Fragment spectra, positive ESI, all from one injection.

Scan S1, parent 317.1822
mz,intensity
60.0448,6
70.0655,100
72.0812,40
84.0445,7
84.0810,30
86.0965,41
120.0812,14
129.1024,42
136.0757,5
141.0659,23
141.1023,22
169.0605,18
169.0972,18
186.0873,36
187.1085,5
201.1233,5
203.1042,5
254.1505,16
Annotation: C13H25N4O5+; most likely C13H24N4O5 as [M+H]+. No structure assigned. Retention time: 36 s.

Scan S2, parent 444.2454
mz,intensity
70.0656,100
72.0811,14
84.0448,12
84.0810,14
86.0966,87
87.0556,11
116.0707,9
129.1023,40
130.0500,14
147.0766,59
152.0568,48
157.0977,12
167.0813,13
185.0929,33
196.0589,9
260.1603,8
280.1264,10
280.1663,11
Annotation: C19H34N5O7+; most likely C19H33N5O7 as [M+H]+. No structure assigned. Retention time: 36 s.
Ranked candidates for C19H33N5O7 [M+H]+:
  CC(C)CC(NC(=O)C(CO)NC(=O)C1CCCN1)C(=O)NC(CCC(N)=O)C(=O)O (in silico) (0.07)
  CCC(C)C(NC(=O)C(CO)NC(=O)C1CCCN1)C(=O)NC(CCC(N)=O)C(=O)O (in silico) (0.04)
  not listed (0.89)

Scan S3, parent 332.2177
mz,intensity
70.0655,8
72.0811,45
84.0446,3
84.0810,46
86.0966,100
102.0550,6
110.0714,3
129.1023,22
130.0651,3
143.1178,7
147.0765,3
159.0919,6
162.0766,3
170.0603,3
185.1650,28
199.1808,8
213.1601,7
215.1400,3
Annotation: C15H30N3O5+; most likely C15H29N3O5 as [M+H]+. No structure assigned. Retention time: 36 s.
Ranked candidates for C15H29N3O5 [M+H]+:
  Leu-Val-Thr, CC(C)CC(N)C(=O)NC(C(=O)NC(C(=O)O)C(C)O)C(C)C (0.08)
  Ile-Val-Thr, CCC(C)C(N)C(=O)NC(C(=O)NC(C(=O)O)C(C)O)C(C)C (0.03)
  not listed (0.89)

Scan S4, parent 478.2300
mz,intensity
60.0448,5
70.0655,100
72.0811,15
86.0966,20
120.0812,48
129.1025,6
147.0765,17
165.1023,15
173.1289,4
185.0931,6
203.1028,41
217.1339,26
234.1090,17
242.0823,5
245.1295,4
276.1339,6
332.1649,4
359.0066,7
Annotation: C22H32N5O7+; most likely C22H31N5O7 as [M+H]+. No structure assigned. Likely class: Polypeptides. Retention time: 34 s.
Ranked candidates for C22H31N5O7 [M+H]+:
  NC(=O)CCC(NC(=O)C(N)Cc1ccccc1)C(=O)N1CCCC1C(=O)NC(CO)C(=O)O (in silico) (0.18)
  not listed (0.82)

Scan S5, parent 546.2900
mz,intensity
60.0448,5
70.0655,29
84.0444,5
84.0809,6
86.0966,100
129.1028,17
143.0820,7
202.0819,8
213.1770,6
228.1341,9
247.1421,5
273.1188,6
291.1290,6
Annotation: Ion formula C22H40N7O9+; adduct and structure open. Retention time: 35 s.

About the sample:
Organism or sample type: Mus musculus
Acquired on: Q Exactive
Preparation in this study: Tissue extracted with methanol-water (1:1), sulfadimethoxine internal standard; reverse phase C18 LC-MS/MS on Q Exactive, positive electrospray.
Extract: methanol-water (1:1)
Method: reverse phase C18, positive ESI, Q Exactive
Material: stomach
Study: ABX 3D Mouse Plates 1-16
MassIVE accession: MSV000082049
